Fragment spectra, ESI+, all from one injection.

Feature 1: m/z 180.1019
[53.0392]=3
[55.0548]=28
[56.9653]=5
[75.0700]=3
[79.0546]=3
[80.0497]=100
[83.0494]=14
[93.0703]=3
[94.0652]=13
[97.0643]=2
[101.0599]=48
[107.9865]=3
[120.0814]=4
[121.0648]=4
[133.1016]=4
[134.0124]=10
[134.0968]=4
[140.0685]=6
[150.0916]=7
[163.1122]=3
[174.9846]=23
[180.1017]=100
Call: The ion is C10H14NO2+. Confidence 1.00. It comes off at 219 s.
Chance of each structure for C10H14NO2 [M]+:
- carboxybutylpyridinium, O=C(O)CCCC[n+]1ccccc1: 29%
- something else: 71%
Peak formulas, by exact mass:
- 180.1017 = precursor
- 150.0916 = C9H12NO+ (loss of CH2O)
- 134.0968 = C9H12N+ (loss of CH2O2)
- 120.0814 = C8H10N+ (loss of C2H4O2)
- 101.0599 = C5H9O2+ (loss of C5H5N)
- 94.0652 = C6H8N+ (loss of C4H6O2)
- 83.0494 = C5H7O+ (loss of C5H7NO)
- 80.0497 = C5H6N+
- 55.0548 = C4H7+

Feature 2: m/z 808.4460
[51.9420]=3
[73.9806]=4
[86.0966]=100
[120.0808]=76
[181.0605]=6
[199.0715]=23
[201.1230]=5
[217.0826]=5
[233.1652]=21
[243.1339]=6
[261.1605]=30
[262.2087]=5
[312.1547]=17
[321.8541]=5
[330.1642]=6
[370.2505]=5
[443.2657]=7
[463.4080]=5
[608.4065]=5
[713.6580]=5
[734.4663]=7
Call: Likely formula C38H61N7O12 ([M+H]+, ion C38H62N7O12+). Confidence 0.92. It comes off at 224 s.
Peak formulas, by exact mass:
- 443.2657 = C24H35N4O4+
- 261.1605 = C15H21N2O2+
- 243.1339 = C11H19N2O4+
- 233.1652 = C14H21N2O+
- 201.1230 = C9H17N2O3+
- 199.0715 = C8H11N2O4+
- 181.0605 = C8H9N2O3+
- 120.0808 = C8H10N+
- 86.0966 = C5H12N+

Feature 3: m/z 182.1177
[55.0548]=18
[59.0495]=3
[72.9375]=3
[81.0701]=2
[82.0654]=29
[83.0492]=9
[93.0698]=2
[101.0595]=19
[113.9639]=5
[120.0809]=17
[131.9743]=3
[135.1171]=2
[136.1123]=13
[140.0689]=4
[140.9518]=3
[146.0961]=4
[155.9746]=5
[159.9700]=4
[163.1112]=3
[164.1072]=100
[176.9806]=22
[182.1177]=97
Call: Likely formula C10H15NO2 ([M+H]+, ion C10H16NO2+). Confidence 0.99. It comes off at 233 s.
Chance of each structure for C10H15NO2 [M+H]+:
- Cc1cccn1CCCCC(=O)O (in silico): 6%
- 5-(3-methyl-1H-pyrrol-2-yl)pentanoic acid, Cc1cc[nH]c1CCCCC(=O)O: 5%
- 5-(3-methylpyrrol-1-yl)pentanoic acid, Cc1ccn(CCCCC(=O)O)c1: 5%
- something else: 84%
Peak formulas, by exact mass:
- 182.1177 = precursor
- 164.1072 = C10H14NO+ (loss of H2O)
- 136.1123 = C9H14N+ (loss of CH2O2)
- 120.0809 = C8H10N+ (loss of C2H6O2)
- 101.0595 = C5H9O2+ (loss of C5H7N)
- 83.0492 = C5H7O+ (loss of C5H9NO)
- 82.0654 = C5H8N+
- 55.0548 = C4H7+

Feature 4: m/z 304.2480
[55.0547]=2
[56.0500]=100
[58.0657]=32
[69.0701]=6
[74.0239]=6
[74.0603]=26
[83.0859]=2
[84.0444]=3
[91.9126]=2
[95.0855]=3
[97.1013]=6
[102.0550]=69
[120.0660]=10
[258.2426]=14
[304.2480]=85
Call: Likely formula C16H33NO4 ([M+H]+, ion C16H34NO4+). Confidence 0.83. It comes off at 241 s.
Peak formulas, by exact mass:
- 304.2480 = precursor
- 258.2426 = C15H32NO2+ (loss of CH2O2)
- 120.0660 = C4H10NO3+
- 102.0550 = C4H8NO2+
- 97.1013 = C7H13+
- 74.0603 = C3H8NO+
- 74.0239 = C2H4NO2+
- 69.0701 = C5H9+
- 58.0657 = C3H8N+
- 56.0500 = C3H6N+

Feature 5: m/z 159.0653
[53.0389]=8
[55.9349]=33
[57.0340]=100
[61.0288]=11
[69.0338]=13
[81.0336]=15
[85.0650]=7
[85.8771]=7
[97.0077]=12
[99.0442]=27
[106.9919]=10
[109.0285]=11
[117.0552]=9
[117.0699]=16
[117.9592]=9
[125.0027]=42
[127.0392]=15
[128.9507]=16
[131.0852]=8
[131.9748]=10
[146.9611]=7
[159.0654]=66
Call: The ion is C7H11O4+. Confidence 0.97. It comes off at 247 s.
Chance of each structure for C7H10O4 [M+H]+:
- methyl (Z)-2-acetyloxybut-2-enoate, CC=C(OC(C)=O)C(=O)OC: 11%
- 2-acetyloxyprop-1-enyl acetate, CC(=O)OC=C(C)OC(C)=O: 5%
- (2-acetyloxiran-2-yl)methyl acetate, CC(=O)OCC1(C(C)=O)CO1: 5%
- [(E)-3-acetyloxyprop-2-enyl] acetate, CC(=O)OC=CCOC(C)=O: 4%
- something else: 75%
Peak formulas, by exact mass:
- 159.0654 = precursor
- 127.0392 = C6H7O3+ (loss of CH4O)
- 117.0552 = C5H9O3+ (loss of C2H2O)
- 109.0285 = C6H5O2+ (loss of CH6O2)
- 99.0442 = C5H7O2+ (loss of C2H4O2)
- 85.0650 = C5H9O+ (loss of C2H2O3)
- 81.0336 = C5H5O+ (loss of C2H6O3)
- 69.0338 = C4H5O+ (loss of C3H6O3)
- 61.0288 = C2H5O2+ (loss of C5H6O2)
- 57.0340 = C3H5O+
- 53.0389 = C4H5+

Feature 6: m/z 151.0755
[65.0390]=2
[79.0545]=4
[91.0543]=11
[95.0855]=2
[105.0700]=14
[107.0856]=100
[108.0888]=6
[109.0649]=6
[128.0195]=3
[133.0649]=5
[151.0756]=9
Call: The ion is C9H11O2+. Confidence 1.00. It comes off at 248 s.
Peak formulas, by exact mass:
- 151.0756 = precursor
- 133.0649 = C9H9O+ (loss of H2O)
- 109.0649 = C7H9O+ (loss of C2H2O)
- 107.0856 = C8H11+ (loss of CO2)
- 105.0700 = C8H9+ (loss of CH2O2)
- 91.0543 = C7H7+ (loss of C2H4O2)
- 79.0545 = C6H7+ (loss of C3H4O2)

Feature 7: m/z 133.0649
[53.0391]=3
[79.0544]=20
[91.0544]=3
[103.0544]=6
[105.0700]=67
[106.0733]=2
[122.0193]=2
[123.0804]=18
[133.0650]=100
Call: The ion is C9H9O+. Confidence 1.00. It comes off at 249 s.
Peak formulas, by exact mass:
- 133.0650 = precursor
- 105.0700 = C8H9+ (loss of CO)
- 103.0544 = C8H7+ (loss of CH2O)
- 79.0544 = C6H7+ (loss of C3H2O)
- 53.0391 = C4H5+ (loss of C5H4O)

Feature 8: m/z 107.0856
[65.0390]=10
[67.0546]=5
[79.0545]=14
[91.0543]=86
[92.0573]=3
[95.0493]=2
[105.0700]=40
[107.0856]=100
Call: The ion is C8H11+. Confidence 1.00. It comes off at 249 s.
Peak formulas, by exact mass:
- 107.0856 = precursor
- 91.0543 = C7H7+ (loss of CH4)
- 79.0545 = C6H7+ (loss of C2H4)
- 67.0546 = C5H7+ (loss of C3H4)
- 65.0390 = C5H5+ (loss of C3H6)

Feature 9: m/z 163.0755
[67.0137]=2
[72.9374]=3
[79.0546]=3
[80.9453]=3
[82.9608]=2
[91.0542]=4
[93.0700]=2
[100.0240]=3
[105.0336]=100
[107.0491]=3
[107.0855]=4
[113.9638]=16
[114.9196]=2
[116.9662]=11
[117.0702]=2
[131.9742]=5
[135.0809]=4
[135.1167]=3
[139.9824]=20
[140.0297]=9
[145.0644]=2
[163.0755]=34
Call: The ion is C10H11O2+. Confidence 0.94. It comes off at 250 s.
Chance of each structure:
- 3-hydroxypropyl benzoate, O=C(OCCCO)c1ccccc1 as [M+H-H2O]+: 5%
- Benzoylacetone, CC(=O)CC(=O)c1ccccc1 as [M+H]+: 5%
- Allyl benzoate, C=CCOC(=O)c1ccccc1 as [M+H]+: 4%
- something else: 86%
Peak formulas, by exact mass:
- 163.0755 = precursor
- 107.0855 = C8H11+ (loss of C2O2)
- 105.0336 = C7H5O+ (loss of C3H6O)

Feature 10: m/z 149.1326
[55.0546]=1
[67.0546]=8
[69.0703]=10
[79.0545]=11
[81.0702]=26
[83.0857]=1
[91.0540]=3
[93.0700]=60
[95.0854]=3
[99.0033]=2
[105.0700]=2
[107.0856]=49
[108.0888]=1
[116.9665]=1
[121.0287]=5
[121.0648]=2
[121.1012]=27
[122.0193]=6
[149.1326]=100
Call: The ion is C11H17+. Confidence 1.00. It comes off at 254 s.
Peak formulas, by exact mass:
- 149.1326 = precursor
- 121.1012 = C9H13+ (loss of C2H4)
- 107.0856 = C8H11+ (loss of C3H6)
- 95.0854 = C7H11+ (loss of C4H6)
- 93.0700 = C7H9+ (loss of C4H8)
- 91.0540 = C7H7+ (loss of C4H10)
- 81.0702 = C6H9+ (loss of C5H8)
- 79.0545 = C6H7+ (loss of C5H10)
- 69.0703 = C5H9+ (loss of C6H8)
- 67.0546 = C5H7+ (loss of C6H10)

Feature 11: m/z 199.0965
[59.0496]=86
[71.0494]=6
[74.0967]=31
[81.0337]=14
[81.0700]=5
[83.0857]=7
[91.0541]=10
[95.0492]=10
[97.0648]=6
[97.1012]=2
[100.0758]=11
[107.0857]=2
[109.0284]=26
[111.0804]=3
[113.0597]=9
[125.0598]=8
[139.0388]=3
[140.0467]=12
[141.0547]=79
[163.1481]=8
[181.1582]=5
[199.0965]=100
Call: The ion is C10H15O4+. Confidence 0.99. It comes off at 258 s.
Peak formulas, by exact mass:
- 199.0965 = precursor
- 141.0547 = C7H9O3+ (loss of C3H6O)
- 140.0467 = C7H8O3+•
- 125.0598 = C7H9O2+ (loss of C3H6O2)
- 113.0597 = C6H9O2+ (loss of C4H6O2)
- 109.0284 = C6H5O2+ (loss of C4H10O2)
- 97.0648 = C6H9O+
- 95.0492 = C6H7O+
- 91.0541 = C7H7+
- 83.0857 = C6H11+
- 81.0700 = C6H9+
- 81.0337 = C5H5O+
- 71.0494 = C4H7O+
- 59.0496 = C3H7O+

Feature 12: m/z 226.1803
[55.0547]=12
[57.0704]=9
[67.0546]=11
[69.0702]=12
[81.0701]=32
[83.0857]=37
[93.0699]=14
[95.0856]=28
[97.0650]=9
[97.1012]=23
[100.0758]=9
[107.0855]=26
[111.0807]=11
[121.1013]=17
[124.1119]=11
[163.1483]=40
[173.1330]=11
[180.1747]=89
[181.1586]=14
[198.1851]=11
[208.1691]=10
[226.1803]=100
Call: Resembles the [M+H-H2O]+ spectrum of FA 13:1;O2 (m/z 227.1642); the precursor differs by +HN -O. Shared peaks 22, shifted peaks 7. Ion formula C13H24NO2+. Suggests O replaced by NH (such as acid to amide). The scaffold is a hypothesis. It comes off at 259 s.
Peak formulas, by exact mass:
- 226.1803 = precursor
- 181.1586 = C12H21O+ (loss of CH3NO)
- 180.1747 = C12H22N+ (loss of CH2O2)
- 163.1483 = C12H19+ (loss of CH5NO2)
- 124.1119 = C8H14N+
- 121.1013 = C9H13+
- 111.0807 = C7H11O+
- 107.0855 = C8H11+
- 100.0758 = C5H10NO+
- 97.1012 = C7H13+
- 97.0650 = C6H9O+
- 95.0856 = C7H11+
- 93.0699 = C7H9+
- 83.0857 = C6H11+
- 81.0701 = C6H9+
- 69.0702 = C5H9+
- 67.0546 = C5H7+
- 57.0704 = C4H9+
- 55.0547 = C4H7+

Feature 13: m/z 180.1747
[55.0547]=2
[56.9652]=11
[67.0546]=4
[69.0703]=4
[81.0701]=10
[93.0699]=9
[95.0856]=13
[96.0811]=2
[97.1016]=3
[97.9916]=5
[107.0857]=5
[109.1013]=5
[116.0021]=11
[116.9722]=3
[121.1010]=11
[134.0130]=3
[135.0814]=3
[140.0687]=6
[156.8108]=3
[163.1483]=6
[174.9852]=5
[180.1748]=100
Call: The ion is C12H22N+. May be an in-source fragment. Confidence 1.00. It comes off at 260 s.
Peak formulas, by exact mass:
- 180.1748 = precursor
- 163.1483 = C12H19+ (loss of NH3)
- 121.1010 = C9H13+ (loss of C3H9N)
- 109.1013 = C8H13+ (loss of C4H9N)
- 107.0857 = C8H11+ (loss of C4H11N)
- 97.1016 = C7H13+ (loss of C5H9N)
- 96.0811 = C6H10N+ (loss of C6H12)
- 95.0856 = C7H11+ (loss of C5H11N)
- 93.0699 = C7H9+ (loss of C5H13N)
- 81.0701 = C6H9+ (loss of C6H13N)
- 69.0703 = C5H9+
- 67.0546 = C5H7+
- 55.0547 = C4H7+

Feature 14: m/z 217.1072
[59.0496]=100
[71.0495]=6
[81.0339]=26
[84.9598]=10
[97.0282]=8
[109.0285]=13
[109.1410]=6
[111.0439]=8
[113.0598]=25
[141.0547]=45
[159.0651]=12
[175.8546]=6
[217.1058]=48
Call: The ion is C10H17O5+. Confidence 0.93. It comes off at 262 s.
Peak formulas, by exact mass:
- 217.1058 = precursor
- 159.0651 = C7H11O4+ (loss of C3H6O)
- 141.0547 = C7H9O3+ (loss of C3H8O2)
- 113.0598 = C6H9O2+
- 111.0439 = C6H7O2+
- 109.0285 = C6H5O2+
- 97.0282 = C5H5O2+
- 81.0339 = C5H5O+
- 71.0495 = C4H7O+
- 59.0496 = C3H7O+

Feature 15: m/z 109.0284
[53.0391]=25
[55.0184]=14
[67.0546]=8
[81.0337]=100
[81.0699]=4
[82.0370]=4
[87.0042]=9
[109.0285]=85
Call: The ion is C6H5O2+. Confidence 1.00. It comes off at 263 s.
Chance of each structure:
- 1,4-benzoquinone, O=C1C=CC(=O)C=C1 as [M+H]+: 27%
- 5-Hydroxymethyl-2-furancarboxaldehyde, O=Cc1ccc(CO)o1 as [M+H-H2O]+: 10%
- 1,2-Benzoquinone, O=C1C=CC=CC1=O as [M+H]+: 6%
- something else: 57%
Peak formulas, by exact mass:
- 109.0285 = precursor
- 81.0337 = C5H5O+ (loss of CO)
- 55.0184 = C3H3O+ (loss of C3H2O)
- 53.0391 = C4H5+ (loss of C2O2)

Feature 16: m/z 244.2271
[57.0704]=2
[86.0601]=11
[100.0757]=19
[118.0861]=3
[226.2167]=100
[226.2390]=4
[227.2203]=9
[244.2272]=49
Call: Likely formula C14H29NO2 ([M+H]+, ion C14H30NO2+). Confidence 0.95. It comes off at 265 s.
Peak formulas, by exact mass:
- 244.2272 = precursor
- 226.2167 = C14H28NO+ (loss of H2O)
- 100.0757 = C5H10NO+
- 86.0601 = C4H8NO+

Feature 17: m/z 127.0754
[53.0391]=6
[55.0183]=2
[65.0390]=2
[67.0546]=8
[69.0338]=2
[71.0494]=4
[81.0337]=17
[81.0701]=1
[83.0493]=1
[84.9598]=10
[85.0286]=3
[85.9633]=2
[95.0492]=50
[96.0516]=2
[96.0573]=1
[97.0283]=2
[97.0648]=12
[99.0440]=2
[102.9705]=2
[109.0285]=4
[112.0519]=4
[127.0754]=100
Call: The ion is C7H11O2+. May be an in-source fragment. Confidence 0.99. It comes off at 266 s.
Peak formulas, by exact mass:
- 127.0754 = precursor
- 99.0440 = C5H7O2+ (loss of C2H4)
- 97.0648 = C6H9O+ (loss of CH2O)
- 95.0492 = C6H7O+ (loss of CH4O)
- 85.0286 = C4H5O2+ (loss of C3H6)
- 81.0337 = C5H5O+ (loss of C2H6O)
- 71.0494 = C4H7O+ (loss of C3H4O)
- 69.0338 = C4H5O+ (loss of C3H6O)
- 67.0546 = C5H7+ (loss of C2H4O2)
- 65.0390 = C5H5+ (loss of C2H6O2)
- 53.0391 = C4H5+ (loss of C3H6O2)

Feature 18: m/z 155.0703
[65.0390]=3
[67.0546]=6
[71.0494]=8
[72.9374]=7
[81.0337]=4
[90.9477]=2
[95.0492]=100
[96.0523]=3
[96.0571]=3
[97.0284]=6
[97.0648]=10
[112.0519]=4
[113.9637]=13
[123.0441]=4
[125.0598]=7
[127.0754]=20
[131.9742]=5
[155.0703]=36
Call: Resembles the [M+H]+ spectrum of 3,4-Dimethoxy-5-hydroxybenzaldehyde (COc1cc(C=O)cc(O)c1OC, m/z 183.0652); the precursor differs by -CO. (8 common, 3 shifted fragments) So [M+H]+ of C8H10O3. The link is tentative. It comes off at 266 s.
Peak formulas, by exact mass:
- 155.0703 = precursor
- 127.0754 = C7H11O2+ (loss of CO)
- 123.0441 = C7H7O2+ (loss of CH4O)
- 97.0284 = C5H5O2+ (loss of C3H6O)
- 95.0492 = C6H7O+ (loss of C2H4O2)
- 67.0546 = C5H7+ (loss of C3H4O3)
- 65.0390 = C5H5+ (loss of C3H6O3)

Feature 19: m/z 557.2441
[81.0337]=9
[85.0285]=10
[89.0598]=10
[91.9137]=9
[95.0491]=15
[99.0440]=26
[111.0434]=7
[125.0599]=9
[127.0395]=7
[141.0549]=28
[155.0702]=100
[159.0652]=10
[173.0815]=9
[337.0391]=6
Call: The ion is C23H41O15+. Confidence 0.97. It comes off at 268 s.
Peak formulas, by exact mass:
- 173.0815 = C8H13O4+
- 159.0652 = C7H11O4+
- 155.0702 = C8H11O3+
- 141.0549 = C7H9O3+
- 127.0395 = C6H7O3+
- 125.0599 = C7H9O2+
- 111.0434 = C6H7O2+
- 99.0440 = C5H7O2+
- 95.0491 = C6H7O+
- 89.0598 = C4H9O2+
- 85.0285 = C4H5O2+
- 81.0337 = C5H5O+

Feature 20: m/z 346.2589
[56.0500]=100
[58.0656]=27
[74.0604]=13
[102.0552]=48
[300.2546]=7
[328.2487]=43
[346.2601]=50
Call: Likely formula C18H35NO5 ([M+H]+, ion C18H36NO5+). Confidence 0.95. It comes off at 271 s.
Peak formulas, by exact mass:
- 346.2601 = precursor
- 328.2487 = C18H34NO4+ (loss of H2O)
- 102.0552 = C4H8NO2+
- 74.0604 = C3H8NO+
- 58.0656 = C3H8N+
- 56.0500 = C3H6N+

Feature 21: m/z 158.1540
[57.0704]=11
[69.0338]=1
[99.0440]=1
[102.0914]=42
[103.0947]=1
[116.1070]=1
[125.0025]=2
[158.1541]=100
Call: Likely formula C9H19NO ([M+H]+, ion C9H20NO+). Confidence 0.97. It comes off at 275 s.
Peak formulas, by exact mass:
- 158.1541 = precursor
- 102.0914 = C5H12NO+ (loss of C4H8)
- 57.0704 = C4H9+

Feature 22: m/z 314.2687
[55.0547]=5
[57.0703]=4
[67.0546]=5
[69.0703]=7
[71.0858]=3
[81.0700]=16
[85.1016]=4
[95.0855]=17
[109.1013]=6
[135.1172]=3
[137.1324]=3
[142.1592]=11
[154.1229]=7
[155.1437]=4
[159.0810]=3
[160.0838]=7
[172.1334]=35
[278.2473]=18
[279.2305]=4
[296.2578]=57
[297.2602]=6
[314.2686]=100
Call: The ion is C18H36NO3+. Confidence 0.99. It comes off at 277 s.
Peak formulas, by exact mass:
- 314.2686 = precursor
- 296.2578 = C18H34NO2+ (loss of H2O)
- 278.2473 = C18H32NO+ (loss of 2 H2O)
- 172.1334 = C9H18NO2+
- 155.1437 = C10H19O+
- 154.1229 = C9H16NO+
- 142.1592 = C9H20N+
- 137.1324 = C10H17+
- 135.1172 = C10H15+
- 109.1013 = C8H13+
- 95.0855 = C7H11+
- 85.1016 = C6H13+
- 81.0700 = C6H9+
- 71.0858 = C5H11+
- 69.0703 = C5H9+
- 67.0546 = C5H7+
- 57.0703 = C4H9+
- 55.0547 = C4H7+

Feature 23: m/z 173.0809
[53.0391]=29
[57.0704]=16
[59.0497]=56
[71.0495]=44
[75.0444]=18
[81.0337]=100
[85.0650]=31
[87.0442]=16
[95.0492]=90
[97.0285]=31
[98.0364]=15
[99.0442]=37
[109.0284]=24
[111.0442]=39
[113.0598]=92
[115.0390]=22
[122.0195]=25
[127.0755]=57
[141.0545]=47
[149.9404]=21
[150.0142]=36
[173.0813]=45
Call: The ion is C8H13O4+. Confidence 1.00. It comes off at 279 s.
Peak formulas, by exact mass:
- 173.0813 = precursor
- 141.0545 = C7H9O3+ (loss of CH4O)
- 127.0755 = C7H11O2+ (loss of CH2O2)
- 115.0390 = C5H7O3+ (loss of C3H6O)
- 113.0598 = C6H9O2+ (loss of C2H4O2)
- 111.0442 = C6H7O2+ (loss of C2H6O2)
- 109.0284 = C6H5O2+ (loss of C2H8O2)
- 99.0442 = C5H7O2+ (loss of C3H6O2)
- 97.0285 = C5H5O2+ (loss of C3H8O2)
- 95.0492 = C6H7O+ (loss of C2H6O3)
- 87.0442 = C4H7O2+ (loss of C4H6O2)
- 85.0650 = C5H9O+ (loss of C3H4O3)
- 81.0337 = C5H5O+ (loss of C3H8O3)
- 75.0444 = C3H7O2+ (loss of C5H6O2)
- 71.0495 = C4H7O+
- 59.0497 = C3H7O+
- 57.0704 = C4H9+
- 53.0391 = C4H5+

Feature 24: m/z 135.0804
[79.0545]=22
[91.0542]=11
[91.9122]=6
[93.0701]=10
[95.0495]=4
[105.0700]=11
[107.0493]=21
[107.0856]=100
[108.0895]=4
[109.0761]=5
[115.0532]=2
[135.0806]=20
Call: The ion is C9H11O+. Confidence 1.00. It comes off at 280 s.
Peak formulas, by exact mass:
- 135.0806 = precursor
- 107.0856 = C8H11+ (loss of CO)
- 107.0493 = C7H7O+ (loss of C2H4)
- 105.0700 = C8H9+ (loss of CH2O)
- 93.0701 = C7H9+ (loss of C2H2O)
- 91.0542 = C7H7+ (loss of C2H4O)
- 79.0545 = C6H7+ (loss of C3H4O)

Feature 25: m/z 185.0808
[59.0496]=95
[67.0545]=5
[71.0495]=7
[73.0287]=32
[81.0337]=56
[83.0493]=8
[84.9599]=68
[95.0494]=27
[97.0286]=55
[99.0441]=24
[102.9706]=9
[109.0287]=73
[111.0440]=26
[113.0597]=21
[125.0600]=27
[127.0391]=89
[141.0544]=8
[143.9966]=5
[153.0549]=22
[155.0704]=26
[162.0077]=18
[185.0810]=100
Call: The ion is C9H13O4+. Confidence 0.99. It comes off at 281 s.
Peak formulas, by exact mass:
- 185.0810 = precursor
- 155.0704 = C8H11O3+ (loss of CH2O)
- 153.0549 = C8H9O3+ (loss of CH4O)
- 141.0544 = C7H9O3+ (loss of C2H4O)
- 127.0391 = C6H7O3+ (loss of C3H6O)
- 125.0600 = C7H9O2+ (loss of C2H4O2)
- 113.0597 = C6H9O2+ (loss of C3H4O2)
- 111.0440 = C6H7O2+ (loss of C3H6O2)
- 109.0287 = C6H5O2+ (loss of C3H8O2)
- 99.0441 = C5H7O2+ (loss of C4H6O2)
- 97.0286 = C5H5O2+ (loss of C4H8O2)
- 95.0494 = C6H7O+ (loss of C3H6O3)
- 83.0493 = C5H7O+
- 81.0337 = C5H5O+
- 73.0287 = C3H5O2+
- 71.0495 = C4H7O+
- 67.0545 = C5H7+
- 59.0496 = C3H7O+

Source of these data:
Organism or sample type: Homo sapiens
Acquired on: Q Exactive
Material: saliva
Extract: 80% methanol
Time: 10:00 h
Dataset: SEED - Saliva Dataset
Keywords: saliva, human, SEED
